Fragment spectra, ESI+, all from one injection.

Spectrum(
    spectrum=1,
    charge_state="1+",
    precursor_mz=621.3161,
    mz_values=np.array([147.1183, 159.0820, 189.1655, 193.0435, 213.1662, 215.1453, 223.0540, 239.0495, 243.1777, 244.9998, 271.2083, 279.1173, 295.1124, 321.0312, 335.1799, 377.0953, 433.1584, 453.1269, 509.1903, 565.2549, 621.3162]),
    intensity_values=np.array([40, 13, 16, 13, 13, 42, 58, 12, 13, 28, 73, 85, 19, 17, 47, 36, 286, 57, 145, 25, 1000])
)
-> C33H51O7P2+; most likely C33H50O7P2 as [M+H]+. No structure assigned. Likely class: Benzene and substituted derivatives. Observed at 1884 s.
Possible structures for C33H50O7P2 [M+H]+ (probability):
CC(C)(C)c1ccc(OP2OCC3(CO2)COP(=O)(Oc2ccc(C(C)(C)C)cc2C(C)(C)C)OC3)c(C(C)(C)C)c1, p=30%
CC(C)(C)c1ccc(OP2(=O)OCC3(CO2)COP(=O)(c2ccc(C(C)(C)C)cc2C(C)(C)C)OC3)c(C(C)(C)C)c1 (in silico), p=4%
something else, p=66%

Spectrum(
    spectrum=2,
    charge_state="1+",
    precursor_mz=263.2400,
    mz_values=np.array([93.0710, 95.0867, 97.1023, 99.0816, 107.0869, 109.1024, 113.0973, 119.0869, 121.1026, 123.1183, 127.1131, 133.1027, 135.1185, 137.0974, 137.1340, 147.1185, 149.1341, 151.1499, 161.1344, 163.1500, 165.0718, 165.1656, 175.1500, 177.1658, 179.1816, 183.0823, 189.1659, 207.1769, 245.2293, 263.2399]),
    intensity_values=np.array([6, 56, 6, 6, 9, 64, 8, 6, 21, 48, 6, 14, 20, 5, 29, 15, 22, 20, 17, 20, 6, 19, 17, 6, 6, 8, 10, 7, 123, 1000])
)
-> The ion is C18H31O+. Likely class: Fatty Acyls. Observed at 1912 s.

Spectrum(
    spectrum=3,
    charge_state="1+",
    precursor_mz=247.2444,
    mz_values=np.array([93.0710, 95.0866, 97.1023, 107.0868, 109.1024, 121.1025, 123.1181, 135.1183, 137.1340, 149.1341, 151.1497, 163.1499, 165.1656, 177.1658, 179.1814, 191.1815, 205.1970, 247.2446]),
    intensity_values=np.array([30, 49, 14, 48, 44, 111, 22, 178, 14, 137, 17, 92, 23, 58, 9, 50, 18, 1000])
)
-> The ion is C18H31+. Observed at 1938 s.

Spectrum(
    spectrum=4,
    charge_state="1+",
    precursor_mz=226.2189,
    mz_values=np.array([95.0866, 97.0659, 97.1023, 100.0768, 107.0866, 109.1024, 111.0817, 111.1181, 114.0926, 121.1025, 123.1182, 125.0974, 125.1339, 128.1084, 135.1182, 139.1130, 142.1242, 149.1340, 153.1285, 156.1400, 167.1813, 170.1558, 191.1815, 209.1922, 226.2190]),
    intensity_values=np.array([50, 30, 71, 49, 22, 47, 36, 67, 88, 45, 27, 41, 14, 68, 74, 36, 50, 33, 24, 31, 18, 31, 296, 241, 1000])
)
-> The ion is C14H28NO+. Likely class: Fatty Acyls. Observed at 1944 s.

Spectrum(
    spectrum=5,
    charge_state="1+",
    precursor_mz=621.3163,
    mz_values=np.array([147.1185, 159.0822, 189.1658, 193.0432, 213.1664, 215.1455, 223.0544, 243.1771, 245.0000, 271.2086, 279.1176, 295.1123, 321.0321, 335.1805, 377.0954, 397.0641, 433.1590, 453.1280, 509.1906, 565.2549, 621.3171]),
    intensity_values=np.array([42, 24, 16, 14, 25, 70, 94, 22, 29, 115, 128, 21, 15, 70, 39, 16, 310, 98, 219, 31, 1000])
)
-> C33H51O7P2+; most likely C33H50O7P2 as [M+H]+. No structure assigned. Likely class: Benzene and substituted derivatives. Observed at 1948 s.
Possible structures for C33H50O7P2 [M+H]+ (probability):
CC(C)(C)c1ccc(OP2OCC3(CO2)COP(=O)(Oc2ccc(C(C)(C)C)cc2C(C)(C)C)OC3)c(C(C)(C)C)c1, p=30%
CC(C)(C)c1ccc(OP2(=O)OCC3(CO2)COP(=O)(c2ccc(C(C)(C)C)cc2C(C)(C)C)OC3)c(C(C)(C)C)c1 (in silico), p=4%
something else, p=66%

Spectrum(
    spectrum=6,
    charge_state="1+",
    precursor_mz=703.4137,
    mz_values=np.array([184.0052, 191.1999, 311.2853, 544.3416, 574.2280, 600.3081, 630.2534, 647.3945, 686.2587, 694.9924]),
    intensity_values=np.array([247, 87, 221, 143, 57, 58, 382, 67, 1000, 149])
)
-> No confident match or formula. Observed at 1973 s.

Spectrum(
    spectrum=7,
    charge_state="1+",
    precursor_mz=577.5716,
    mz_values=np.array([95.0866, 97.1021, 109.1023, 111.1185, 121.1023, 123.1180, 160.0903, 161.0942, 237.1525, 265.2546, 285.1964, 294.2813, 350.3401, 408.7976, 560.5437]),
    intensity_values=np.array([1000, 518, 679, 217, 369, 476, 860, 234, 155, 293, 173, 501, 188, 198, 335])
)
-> Ion C37H73N2O2+; neutral C37H72N2O2, RDBE 3; structure open. Observed at 1981 s.

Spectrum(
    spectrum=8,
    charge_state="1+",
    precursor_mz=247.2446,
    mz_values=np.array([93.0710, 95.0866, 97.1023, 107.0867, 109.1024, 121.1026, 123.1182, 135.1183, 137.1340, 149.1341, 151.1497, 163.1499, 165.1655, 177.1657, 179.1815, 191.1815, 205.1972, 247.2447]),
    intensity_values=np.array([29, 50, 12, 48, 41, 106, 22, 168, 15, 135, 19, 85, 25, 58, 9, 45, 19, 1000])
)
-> The ion is C18H31+. Observed at 2000 s.

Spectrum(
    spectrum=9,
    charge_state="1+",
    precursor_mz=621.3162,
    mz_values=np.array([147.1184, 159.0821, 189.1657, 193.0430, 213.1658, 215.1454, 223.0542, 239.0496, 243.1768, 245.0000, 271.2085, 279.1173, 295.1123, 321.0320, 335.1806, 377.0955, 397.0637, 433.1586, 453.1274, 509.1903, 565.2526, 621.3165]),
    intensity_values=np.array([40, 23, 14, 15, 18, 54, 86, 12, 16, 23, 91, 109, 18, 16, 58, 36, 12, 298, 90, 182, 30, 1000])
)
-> C33H51O7P2+; most likely C33H50O7P2 as [M+H]+. No structure assigned. Likely class: Benzene and substituted derivatives. Observed at 2009 s.
Possible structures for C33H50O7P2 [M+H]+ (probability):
CC(C)(C)c1ccc(OP2OCC3(CO2)COP(=O)(Oc2ccc(C(C)(C)C)cc2C(C)(C)C)OC3)c(C(C)(C)C)c1, p=30%
CC(C)(C)c1ccc(OP2(=O)OCC3(CO2)COP(=O)(c2ccc(C(C)(C)C)cc2C(C)(C)C)OC3)c(C(C)(C)C)c1 (in silico), p=4%
something else, p=66%

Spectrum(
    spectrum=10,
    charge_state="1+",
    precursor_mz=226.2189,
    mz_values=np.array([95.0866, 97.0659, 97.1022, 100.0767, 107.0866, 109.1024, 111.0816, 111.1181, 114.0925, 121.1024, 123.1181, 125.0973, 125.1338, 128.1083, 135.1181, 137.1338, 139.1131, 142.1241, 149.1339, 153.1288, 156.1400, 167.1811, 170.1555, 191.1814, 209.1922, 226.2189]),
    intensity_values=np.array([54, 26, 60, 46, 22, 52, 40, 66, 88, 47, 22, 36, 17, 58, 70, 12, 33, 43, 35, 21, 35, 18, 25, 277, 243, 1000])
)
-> The ion is C14H28NO+. Likely class: Fatty Acyls. Observed at 2013 s.

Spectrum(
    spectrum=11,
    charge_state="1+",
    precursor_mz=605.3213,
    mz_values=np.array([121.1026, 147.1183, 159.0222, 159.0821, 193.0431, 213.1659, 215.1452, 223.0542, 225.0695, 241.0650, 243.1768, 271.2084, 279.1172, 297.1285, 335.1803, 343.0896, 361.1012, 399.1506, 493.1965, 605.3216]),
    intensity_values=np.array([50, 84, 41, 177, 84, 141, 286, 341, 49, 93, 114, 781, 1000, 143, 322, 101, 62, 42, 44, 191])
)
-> Putatively Bis (2,4-di-tert-butylphenyl) pentaerythritol diphosphite (C33H50O6P2, [M+H]+): CC(C)(C)c1ccc(OP2OCC3(CO2)COP(Oc2ccc(C(C)(C)C)cc2C(C)(C)C)OC3)c(C(C)(C)C)c1. Observed at 2039 s.

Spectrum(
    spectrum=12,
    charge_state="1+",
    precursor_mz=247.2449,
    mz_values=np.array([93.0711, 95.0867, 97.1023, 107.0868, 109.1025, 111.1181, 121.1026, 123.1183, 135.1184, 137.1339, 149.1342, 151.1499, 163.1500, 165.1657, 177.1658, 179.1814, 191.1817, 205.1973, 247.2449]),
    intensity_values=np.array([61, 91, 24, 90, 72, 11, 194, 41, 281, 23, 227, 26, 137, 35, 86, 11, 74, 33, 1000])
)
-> The ion is C18H31+. Observed at 2066 s.

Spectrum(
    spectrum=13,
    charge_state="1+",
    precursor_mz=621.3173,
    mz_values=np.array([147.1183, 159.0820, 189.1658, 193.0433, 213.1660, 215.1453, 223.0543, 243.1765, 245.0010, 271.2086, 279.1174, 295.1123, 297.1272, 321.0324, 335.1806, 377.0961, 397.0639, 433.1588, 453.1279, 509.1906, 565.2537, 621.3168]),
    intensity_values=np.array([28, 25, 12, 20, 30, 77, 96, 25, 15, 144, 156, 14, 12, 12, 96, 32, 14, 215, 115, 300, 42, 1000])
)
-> C33H51O7P2+; most likely C33H50O7P2 as [M+H]+. No structure assigned. Likely class: Benzene and substituted derivatives. Observed at 2068 s.
Possible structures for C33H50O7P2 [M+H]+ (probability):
CC(C)(C)c1ccc(OP2OCC3(CO2)COP(=O)(Oc2ccc(C(C)(C)C)cc2C(C)(C)C)OC3)c(C(C)(C)C)c1, p=30%
CC(C)(C)c1ccc(OP2(=O)OCC3(CO2)COP(=O)(c2ccc(C(C)(C)C)cc2C(C)(C)C)OC3)c(C(C)(C)C)c1 (in silico), p=4%
something else, p=66%

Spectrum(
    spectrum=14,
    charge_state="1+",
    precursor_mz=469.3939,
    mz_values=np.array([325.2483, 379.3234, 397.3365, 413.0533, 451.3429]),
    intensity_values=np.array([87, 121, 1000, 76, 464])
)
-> Not annotated. Observed at 2074 s.

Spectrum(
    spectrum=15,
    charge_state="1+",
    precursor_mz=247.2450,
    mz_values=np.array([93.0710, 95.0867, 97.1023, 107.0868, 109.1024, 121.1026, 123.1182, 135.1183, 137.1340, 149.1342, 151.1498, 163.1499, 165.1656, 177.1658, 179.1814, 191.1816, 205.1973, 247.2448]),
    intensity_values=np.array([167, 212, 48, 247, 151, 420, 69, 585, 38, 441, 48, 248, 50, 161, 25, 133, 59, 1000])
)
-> The ion is C18H31+. Observed at 2129 s.

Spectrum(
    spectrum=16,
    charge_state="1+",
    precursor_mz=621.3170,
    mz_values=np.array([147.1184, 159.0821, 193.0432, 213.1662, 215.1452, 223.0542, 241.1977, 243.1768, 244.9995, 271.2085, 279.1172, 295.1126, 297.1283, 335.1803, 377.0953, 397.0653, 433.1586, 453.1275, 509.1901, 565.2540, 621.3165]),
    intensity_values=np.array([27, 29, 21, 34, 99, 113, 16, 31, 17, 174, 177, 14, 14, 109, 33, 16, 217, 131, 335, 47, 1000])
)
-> C33H51O7P2+; most likely C33H50O7P2 as [M+H]+. No structure assigned. Observed at 2132 s.
Possible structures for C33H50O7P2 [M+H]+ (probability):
CC(C)(C)c1ccc(OP2OCC3(CO2)COP(=O)(Oc2ccc(C(C)(C)C)cc2C(C)(C)C)OC3)c(C(C)(C)C)c1, p=30%
CC(C)(C)c1ccc(OP2(=O)OCC3(CO2)COP(=O)(c2ccc(C(C)(C)C)cc2C(C)(C)C)OC3)c(C(C)(C)C)c1 (in silico), p=4%
something else, p=66%

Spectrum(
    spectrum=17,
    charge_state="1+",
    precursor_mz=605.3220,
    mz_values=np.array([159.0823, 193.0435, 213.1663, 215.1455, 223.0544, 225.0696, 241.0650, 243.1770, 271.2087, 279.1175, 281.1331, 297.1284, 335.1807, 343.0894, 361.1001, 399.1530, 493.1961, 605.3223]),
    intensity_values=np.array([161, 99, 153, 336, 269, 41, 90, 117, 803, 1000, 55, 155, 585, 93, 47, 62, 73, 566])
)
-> Bis (2,4-di-tert-butylphenyl) pentaerythritol diphosphite, CC(C)(C)c1ccc(OP2OCC3(CO2)COP(Oc2ccc(C(C)(C)C)cc2C(C)(C)C)OC3)c(C(C)(C)C)c1 or a close isomer (C33H50O6P2, [M+H]+). Likely class: Benzene and substituted derivatives. Observed at 2170 s.
Possible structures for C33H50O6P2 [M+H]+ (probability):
Bis (2,4-di-tert-butylphenyl) pentaerythritol diphosphite, CC(C)(C)c1ccc(OP2OCC3(CO2)COP(Oc2ccc(C(C)(C)C)cc2C(C)(C)C)OC3)c(C(C)(C)C)c1, p=41%
something else, p=59%

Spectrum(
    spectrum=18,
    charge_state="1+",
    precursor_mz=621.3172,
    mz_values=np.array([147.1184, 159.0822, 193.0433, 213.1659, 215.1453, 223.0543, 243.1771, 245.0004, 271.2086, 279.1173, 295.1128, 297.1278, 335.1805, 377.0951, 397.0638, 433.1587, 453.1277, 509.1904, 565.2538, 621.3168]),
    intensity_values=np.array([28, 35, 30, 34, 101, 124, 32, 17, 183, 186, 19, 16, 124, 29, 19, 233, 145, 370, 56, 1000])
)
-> C33H51O7P2+; most likely C33H50O7P2 as [M+H]+. No structure assigned. Observed at 2194 s.
Possible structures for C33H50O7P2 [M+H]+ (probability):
CC(C)(C)c1ccc(OP2OCC3(CO2)COP(=O)(Oc2ccc(C(C)(C)C)cc2C(C)(C)C)OC3)c(C(C)(C)C)c1, p=30%
CC(C)(C)c1ccc(OP2(=O)OCC3(CO2)COP(=O)(c2ccc(C(C)(C)C)cc2C(C)(C)C)OC3)c(C(C)(C)C)c1 (in silico), p=4%
something else, p=66%

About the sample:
Organism: Mus musculus
Acquired on: LTQ Orbitrap Velos
Study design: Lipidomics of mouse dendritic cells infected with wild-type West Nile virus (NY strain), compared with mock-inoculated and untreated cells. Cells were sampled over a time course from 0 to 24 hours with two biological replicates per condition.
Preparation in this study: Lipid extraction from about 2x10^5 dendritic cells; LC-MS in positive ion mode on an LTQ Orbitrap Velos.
This injection: treatment: mock inoculum; time: 4 h; method: lipidomics, positive mode, LTQ Orbitrap Velos; material: dendritic cells
Dataset: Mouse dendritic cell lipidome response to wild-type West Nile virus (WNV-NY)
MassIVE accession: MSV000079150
